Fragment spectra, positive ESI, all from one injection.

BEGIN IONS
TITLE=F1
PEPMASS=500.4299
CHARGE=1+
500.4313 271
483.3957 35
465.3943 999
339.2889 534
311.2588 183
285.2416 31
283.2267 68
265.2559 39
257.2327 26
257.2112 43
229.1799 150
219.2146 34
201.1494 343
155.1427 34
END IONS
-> Fragments are those of a diacylglycerol. Mass fits DG 26:1, C29H54O5, as [M+NH4]+. tR 5.5 min.
Peak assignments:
  201.1494 C11H21O3+
  229.1799 C13H25O3+
  257.2112 C15H29O3+
  283.2267 C17H31O3+
  311.2588 C19H35O3+
  339.2889 C21H39O3+
  465.3943 C29H53O4+
  500.4313 precursor

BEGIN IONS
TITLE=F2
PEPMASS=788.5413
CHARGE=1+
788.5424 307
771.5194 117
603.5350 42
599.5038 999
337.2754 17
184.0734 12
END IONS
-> Level 3: PG 36:4 | C42H75O10P | [M+NH4]+. tR 5.1 min.
Peak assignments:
  599.5038 C39H67O4+
  603.5350 C39H71O4+
  771.5194 C42H76O10P+
  788.5424 precursor

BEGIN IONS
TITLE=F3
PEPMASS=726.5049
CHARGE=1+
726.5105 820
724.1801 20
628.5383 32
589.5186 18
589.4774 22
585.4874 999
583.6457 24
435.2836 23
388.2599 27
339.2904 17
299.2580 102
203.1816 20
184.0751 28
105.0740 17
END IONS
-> phosphatidylethanolamine; PE 35:4; C40H72NO8P; [M+H]+. tR 6.0 min.
Peak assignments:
  299.2580 C18H35O3+
  585.4874 C38H65O4+
  726.5105 precursor

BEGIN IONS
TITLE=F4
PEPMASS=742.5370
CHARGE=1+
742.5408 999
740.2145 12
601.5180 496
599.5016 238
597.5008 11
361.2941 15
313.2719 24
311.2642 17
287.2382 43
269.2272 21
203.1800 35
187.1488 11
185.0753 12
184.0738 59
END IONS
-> Precursor ion composition C41H77NO8P+; no structure assigned. tR 5.9 min.
Peak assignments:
  184.0738 C5H15NO4P+
  203.1800 C15H23+
  269.2272 C20H29+
  287.2382 C20H31O+
  599.5016 C39H67O4+
  601.5180 C39H69O4+
  742.5408 precursor

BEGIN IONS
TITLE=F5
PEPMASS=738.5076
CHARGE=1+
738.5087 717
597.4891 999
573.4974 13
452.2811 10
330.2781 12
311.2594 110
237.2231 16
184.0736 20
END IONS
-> PE 36:5, C41H72NO8P, [M+H]+; phosphatidylethanolamine by its class-specific fragments. tR 5.9 min.
Peak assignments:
  311.2594 C19H35O3+
  597.4891 C39H65O4+
  738.5087 precursor

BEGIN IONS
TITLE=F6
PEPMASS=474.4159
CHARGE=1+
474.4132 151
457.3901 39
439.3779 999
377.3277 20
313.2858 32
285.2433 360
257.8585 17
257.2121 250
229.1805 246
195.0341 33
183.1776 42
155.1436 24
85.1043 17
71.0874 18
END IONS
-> Level 3: DG 24:0 | C27H52O5 | [M+NH4]+. tR 5.4 min.
Peak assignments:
  229.1805 C13H25O3+
  257.2121 C15H29O3+
  285.2433 C17H33O3+
  439.3779 C27H51O4+
  474.4132 precursor

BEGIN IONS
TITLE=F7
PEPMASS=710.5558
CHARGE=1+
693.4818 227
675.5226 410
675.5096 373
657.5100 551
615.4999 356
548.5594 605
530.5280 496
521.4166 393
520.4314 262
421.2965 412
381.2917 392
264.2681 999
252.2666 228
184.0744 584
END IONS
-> Level 3: HexCer 18:1;O2/17:2 | C41H75NO8 | [M+H]+. tR 5.6 min.
Peak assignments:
  264.2681 C18H34N+
  421.2965 C25H41O5+
  530.5280 C36H68NO+
  615.4999 C39H67O5+
  657.5100 C41H69O6+
  675.5226 C41H71O7+

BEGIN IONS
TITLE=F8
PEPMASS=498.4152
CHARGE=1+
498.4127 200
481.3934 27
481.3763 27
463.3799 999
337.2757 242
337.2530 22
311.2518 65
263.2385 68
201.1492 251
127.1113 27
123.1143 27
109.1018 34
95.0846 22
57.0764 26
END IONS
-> Level 3: DG 8:0_18:2 | C29H52O5 | [M+NH4]+. tR 5.0 min.
Peak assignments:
  201.1492 C11H21O3+
  263.2385 C18H31O+
  337.2757 C21H37O3+
  463.3799 C29H51O4+
  498.4127 precursor

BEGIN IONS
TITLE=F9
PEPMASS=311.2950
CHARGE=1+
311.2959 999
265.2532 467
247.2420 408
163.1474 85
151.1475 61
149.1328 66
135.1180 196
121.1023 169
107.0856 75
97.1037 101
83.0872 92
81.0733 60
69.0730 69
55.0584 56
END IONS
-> The ion is C20H39O2+. Likely class: Fatty Acyls. tR 5.2 min.
Peak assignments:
  107.0856 C8H11+
  121.1023 C9H13+
  135.1180 C10H15+
  149.1328 C11H17+
  151.1475 C11H19+
  163.1474 C12H19+
  247.2420 C18H31+
  265.2532 C18H33O+
  311.2959 precursor

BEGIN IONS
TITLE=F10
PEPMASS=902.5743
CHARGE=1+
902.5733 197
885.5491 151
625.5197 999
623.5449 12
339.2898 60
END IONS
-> C47H85NO13P+; most likely C47H81O13P as [M+NH4]+. No structure assigned. tR 5.4 min.
Peak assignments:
  339.2898 C21H39O3+
  885.5491 C47H82O13P+
  902.5733 precursor

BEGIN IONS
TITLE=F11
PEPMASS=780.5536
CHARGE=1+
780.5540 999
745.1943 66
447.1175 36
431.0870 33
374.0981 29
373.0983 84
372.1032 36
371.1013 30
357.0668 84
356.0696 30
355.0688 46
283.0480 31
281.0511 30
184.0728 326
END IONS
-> phosphatidylcholine; PC 36:5; C44H78NO8P; [M+H]+. tR 5.5 min.
Peak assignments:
  184.0728 C5H15NO4P+
  780.5540 precursor

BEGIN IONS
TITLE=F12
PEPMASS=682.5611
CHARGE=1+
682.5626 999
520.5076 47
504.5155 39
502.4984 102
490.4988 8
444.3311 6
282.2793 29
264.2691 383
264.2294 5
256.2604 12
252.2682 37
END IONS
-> The ion is C40H76NO7+. Likely class: Sphingolipids. tR 6.1 min.
Peak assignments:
  252.2682 C17H34N+
  264.2691 C18H34N+
  282.2793 C18H36NO+
  502.4984 C34H64NO+
  504.5155 C34H66NO+
  520.5076 C34H66NO2+
  682.5626 precursor

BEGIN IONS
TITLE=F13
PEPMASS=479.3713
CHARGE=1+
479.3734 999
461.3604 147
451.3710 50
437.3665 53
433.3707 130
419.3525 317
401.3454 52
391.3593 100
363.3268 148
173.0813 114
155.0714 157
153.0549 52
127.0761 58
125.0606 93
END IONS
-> The ion is C29H51O5+. tR 5.7 min.
Peak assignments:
  125.0606 C7H9O2+
  127.0761 C7H11O2+
  153.0549 C8H9O3+
  155.0714 C8H11O3+
  173.0813 C8H13O4+
  363.3268 C24H43O2+
  391.3593 C26H47O2+
  419.3525 C27H47O3+
  433.3707 C28H49O3+
  461.3604 C29H49O4+
  479.3734 precursor

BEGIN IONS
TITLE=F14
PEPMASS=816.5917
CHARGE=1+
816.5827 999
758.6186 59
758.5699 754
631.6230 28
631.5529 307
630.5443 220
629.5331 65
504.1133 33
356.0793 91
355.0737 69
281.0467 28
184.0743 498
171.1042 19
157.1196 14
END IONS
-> Level 3: PC O-40:8 | C48H82NO7P | [M+H]+. Only the total of carbons and double bonds is known. tR 6.1 min.
Peak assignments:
  184.0743 C5H15NO4P+
  630.5443 C40H72NO4+
  816.5827 precursor

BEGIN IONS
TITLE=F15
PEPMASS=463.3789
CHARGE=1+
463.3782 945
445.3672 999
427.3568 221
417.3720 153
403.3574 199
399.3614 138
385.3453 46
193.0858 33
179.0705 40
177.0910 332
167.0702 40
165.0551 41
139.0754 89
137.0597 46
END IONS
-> The ion is C29H51O4+. tR 5.0 min.
Peak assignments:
  137.0597 C8H9O2+
  139.0754 C8H11O2+
  165.0551 C9H9O3+
  167.0702 C9H11O3+
  177.0910 C11H13O2+
  179.0705 C10H11O3+
  385.3453 C27H45O+
  399.3614 C28H47O+
  403.3574 C27H47O2+
  417.3720 C28H49O2+
  427.3568 C29H47O2+
  445.3672 C29H49O3+
  463.3782 precursor

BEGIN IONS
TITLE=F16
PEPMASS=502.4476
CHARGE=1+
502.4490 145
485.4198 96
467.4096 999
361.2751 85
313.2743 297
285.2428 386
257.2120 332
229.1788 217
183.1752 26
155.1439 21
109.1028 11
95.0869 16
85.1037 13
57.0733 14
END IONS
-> DG 26:0, C29H56O5, [M+NH4]+; diacylglycerol by its class-specific fragments. tR 6.1 min.
Peak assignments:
  229.1788 C13H25O3+
  257.2120 C15H29O3+
  285.2428 C17H33O3+
  313.2743 C19H37O3+
  467.4096 C29H55O4+
  485.4198 C29H57O5+
  502.4490 precursor

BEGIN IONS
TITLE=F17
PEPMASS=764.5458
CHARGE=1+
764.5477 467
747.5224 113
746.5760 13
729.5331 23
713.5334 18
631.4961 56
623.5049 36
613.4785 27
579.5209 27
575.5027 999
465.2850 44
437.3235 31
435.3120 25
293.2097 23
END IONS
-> phosphatidylglycerol (or its isomer BMP); PG 34:2; C40H75O10P; [M+NH4]+. tR 5.5 min.
Peak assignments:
  575.5027 C37H67O4+
  631.4961 C39H67O6+
  747.5224 C40H76O10P+
  764.5477 precursor

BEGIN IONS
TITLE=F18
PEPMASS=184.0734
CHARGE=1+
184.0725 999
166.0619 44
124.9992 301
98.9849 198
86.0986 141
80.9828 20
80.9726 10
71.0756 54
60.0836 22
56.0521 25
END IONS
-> The ion is C5H15NO4P+. tR 5.8 min.
Peak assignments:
  98.9849 H4O4P+
  124.9992 C2H6O4P+
  166.0619 C5H13NO3P+
  184.0725 precursor

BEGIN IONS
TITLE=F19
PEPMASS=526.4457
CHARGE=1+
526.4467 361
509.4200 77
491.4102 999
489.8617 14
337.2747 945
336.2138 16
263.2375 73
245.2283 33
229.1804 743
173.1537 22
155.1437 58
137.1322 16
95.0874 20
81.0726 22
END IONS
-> Level 3: DG 10:0_18:2 | C31H56O5 | [M+NH4]+. tR 5.7 min.
Peak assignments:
  155.1437 C10H19O+
  229.1804 C13H25O3+
  263.2375 C18H31O+
  337.2747 C21H37O3+
  491.4102 C31H55O4+
  509.4200 C31H57O5+
  526.4467 precursor

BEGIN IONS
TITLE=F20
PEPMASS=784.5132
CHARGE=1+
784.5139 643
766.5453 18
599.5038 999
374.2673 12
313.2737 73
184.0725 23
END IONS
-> phosphatidylserine; PS 36:4; C42H74NO10P; [M+H]+. tR 5.5 min.
Peak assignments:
  313.2737 C19H37O3+
  599.5038 C39H67O4+
  784.5139 precursor

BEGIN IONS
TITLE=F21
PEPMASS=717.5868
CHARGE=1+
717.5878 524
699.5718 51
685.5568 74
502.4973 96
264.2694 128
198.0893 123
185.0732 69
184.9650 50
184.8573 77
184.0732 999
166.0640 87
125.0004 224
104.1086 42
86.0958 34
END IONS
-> [M+H]+ of SM 35:1;O2, C40H81N2O6P (rule-based lipid annotation). tR 5.7 min.
Peak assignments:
  125.0004 C2H6O4P+
  166.0640 C5H13NO3P+
  184.0732 C5H15NO4P+
  198.0893 C6H17NO4P+
  264.2694 C18H34N+
  502.4973 C34H64NO+
  717.5878 precursor

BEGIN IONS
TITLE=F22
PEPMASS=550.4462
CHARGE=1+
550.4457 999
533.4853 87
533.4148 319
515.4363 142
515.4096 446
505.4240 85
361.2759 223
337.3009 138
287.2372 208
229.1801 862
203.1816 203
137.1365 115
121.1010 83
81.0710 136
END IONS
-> DG 10:0_20:4, C33H56O5, [M+NH4]+; diacylglycerol by its class-specific fragments. Chain lengths come from the fragments; sn-positions and double-bond positions are open. tR 5.6 min.
Peak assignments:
  81.0710 C6H9+
  121.1010 C9H13+
  229.1801 C13H25O3+
  287.2372 C20H31O+
  361.2759 C23H37O3+
  505.4240 C32H57O4+
  515.4096 C33H55O4+
  515.4363 C33H57NO3+•
  550.4457 precursor

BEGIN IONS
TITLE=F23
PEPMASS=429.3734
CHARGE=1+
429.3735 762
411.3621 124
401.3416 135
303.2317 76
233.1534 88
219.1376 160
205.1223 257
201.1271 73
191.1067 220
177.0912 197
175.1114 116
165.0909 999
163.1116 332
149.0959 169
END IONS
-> The ion is C29H49O2+. Likely class: Prenol lipids. tR 5.4 min.
Peak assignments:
  149.0959 C10H13O+
  163.1116 C11H15O+
  165.0909 C10H13O2+
  175.1114 C12H15O+
  177.0912 C11H13O2+
  191.1067 C12H15O2+
  201.1271 C14H17O+
  205.1223 C13H17O2+
  219.1376 C14H19O2+
  233.1534 C15H21O2+
  303.2317 C20H31O2+
  401.3416 C27H45O2+
  411.3621 C29H47O+
  429.3735 precursor

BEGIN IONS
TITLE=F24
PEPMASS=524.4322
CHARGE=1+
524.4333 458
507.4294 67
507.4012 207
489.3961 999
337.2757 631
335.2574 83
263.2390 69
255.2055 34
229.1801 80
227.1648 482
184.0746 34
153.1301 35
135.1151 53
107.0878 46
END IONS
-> Fragments are those of a diacylglycerol. Mass fits DG 10:1_18:2, C31H54O5, as [M+NH4]+. tR 5.2 min.
Peak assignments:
  227.1648 C13H23O3+
  229.1801 C13H25O3+
  263.2390 C18H31O+
  335.2574 C21H35O3+
  337.2757 C21H37O3+
  489.3961 C31H53O4+
  524.4333 precursor

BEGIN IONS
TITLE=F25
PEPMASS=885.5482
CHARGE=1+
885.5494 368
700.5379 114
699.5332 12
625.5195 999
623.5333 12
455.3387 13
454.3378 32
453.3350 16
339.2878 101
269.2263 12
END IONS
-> C47H82O13P+; most likely C47H81O13P as [M+H]+. No structure assigned. Likely class: Glycerophospholipids. tR 5.4 min.
Peak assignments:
  339.2878 C21H39O3+
  885.5494 precursor

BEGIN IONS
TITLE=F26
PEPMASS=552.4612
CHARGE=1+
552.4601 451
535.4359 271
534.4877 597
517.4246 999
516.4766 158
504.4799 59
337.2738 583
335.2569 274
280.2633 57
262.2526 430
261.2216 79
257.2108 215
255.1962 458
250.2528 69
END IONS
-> The ion is C33H62NO5+. Likely class: Glycerolipids. tR 5.9 min.
Peak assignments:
  250.2528 C17H32N+
  255.1962 C15H27O3+
  257.2108 C15H29O3+
  261.2216 C18H29O+
  262.2526 C18H32N+
  280.2633 C18H34NO+
  335.2569 C21H35O3+
  337.2738 C21H37O3+
  517.4246 C33H57O4+
  535.4359 C33H59O5+
  552.4601 precursor

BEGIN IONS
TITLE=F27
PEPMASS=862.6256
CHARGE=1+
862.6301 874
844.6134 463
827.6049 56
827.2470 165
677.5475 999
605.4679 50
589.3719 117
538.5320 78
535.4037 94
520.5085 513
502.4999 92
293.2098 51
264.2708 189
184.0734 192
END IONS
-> C46H88NO13+; most likely C46H87NO13 as [M+H]+. No structure assigned. Likely class: Sphingolipids. tR 5.9 min.
Peak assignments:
  184.0734 C9H12O4+•
  293.2098 C18H29O3+
  502.4999 C34H64NO+
  520.5085 C34H66NO2+
  844.6134 C46H86NO12+
  862.6301 precursor

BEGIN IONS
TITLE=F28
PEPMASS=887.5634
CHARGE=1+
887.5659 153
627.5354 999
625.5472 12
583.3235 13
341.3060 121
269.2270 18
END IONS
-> C47H84O13P+; most likely C47H83O13P as [M+H]+. No structure assigned. Likely class: Glycerophospholipids. tR 5.8 min.
Peak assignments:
  341.3060 C21H41O3+
  627.5354 C41H71O4+
  887.5659 precursor

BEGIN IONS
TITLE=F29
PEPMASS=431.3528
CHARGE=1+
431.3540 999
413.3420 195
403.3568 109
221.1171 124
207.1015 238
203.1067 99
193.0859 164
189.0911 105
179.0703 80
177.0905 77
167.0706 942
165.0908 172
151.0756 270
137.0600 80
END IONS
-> The ion is C28H47O3+. tR 5.4 min.
Peak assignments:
  137.0600 C8H9O2+
  151.0756 C9H11O2+
  165.0908 C10H13O2+
  167.0706 C9H11O3+
  177.0905 C11H13O2+
  179.0703 C10H11O3+
  189.0911 C12H13O2+
  193.0859 C11H13O3+
  203.1067 C13H15O2+
  207.1015 C12H15O3+
  221.1171 C13H17O3+
  403.3568 C27H47O2+
  413.3420 C28H45O2+
  431.3540 precursor

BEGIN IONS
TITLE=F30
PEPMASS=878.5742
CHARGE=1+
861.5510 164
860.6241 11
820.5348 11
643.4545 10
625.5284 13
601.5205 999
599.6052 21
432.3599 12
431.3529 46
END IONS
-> Lipid: PI 36:3 (C45H81O13P, [M+NH4]+). tR 5.4 min.
Peak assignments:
  431.3529 C28H47O3+
  601.5205 C39H69O4+
  861.5510 C45H82O13P+

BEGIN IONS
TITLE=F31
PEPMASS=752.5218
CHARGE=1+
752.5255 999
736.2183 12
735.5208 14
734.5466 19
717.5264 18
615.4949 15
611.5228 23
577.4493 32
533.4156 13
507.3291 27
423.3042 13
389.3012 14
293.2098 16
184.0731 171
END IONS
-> PC 34:5, C42H74NO8P, [M+H]+; phosphatidylcholine by its class-specific fragments. tR 5.2 min.
Peak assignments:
  184.0731 C5H15NO4P+
  293.2098 C18H29O3+
  423.3042 C25H44O3P+
  533.4156 C33H58O3P+
  615.4949 C39H68O3P+
  752.5255 precursor

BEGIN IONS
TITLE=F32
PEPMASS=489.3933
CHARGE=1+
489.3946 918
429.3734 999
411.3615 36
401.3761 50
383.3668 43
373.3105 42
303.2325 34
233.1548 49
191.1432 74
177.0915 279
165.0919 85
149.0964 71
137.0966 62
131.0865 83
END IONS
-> The ion is C31H53O4+. tR 5.7 min.
Peak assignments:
  131.0865 C10H11+
  137.0966 C9H13O+
  149.0964 C10H13O+
  165.0919 C10H13O2+
  177.0915 C11H13O2+
  191.1432 C13H19O+
  233.1548 C15H21O2+
  373.3105 C25H41O2+
  383.3668 C28H47+
  401.3761 C28H49O+
  429.3734 C29H49O2+
  489.3946 precursor

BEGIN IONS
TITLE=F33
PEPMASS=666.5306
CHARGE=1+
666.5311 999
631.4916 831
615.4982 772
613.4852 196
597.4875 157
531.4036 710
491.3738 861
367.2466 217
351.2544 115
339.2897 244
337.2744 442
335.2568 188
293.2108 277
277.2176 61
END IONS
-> Formula only (level 4): C39H71NO7, [M+H]+. tR 5.4 min.
Peak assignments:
  277.2176 C18H29O2+
  293.2108 C18H29O3+
  335.2568 C21H35O3+
  337.2744 C21H37O3+
  339.2897 C21H39O3+
  351.2544 C21H35O4+
  367.2466 C21H35O5+
  491.3738 C30H51O5+
  613.4852 C39H65O5+
  631.4916 C39H67O6+
  666.5311 precursor

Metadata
Species: Rattus norvegicus
Material: mammary gland fat pad
Method: QTOF positive mode
Data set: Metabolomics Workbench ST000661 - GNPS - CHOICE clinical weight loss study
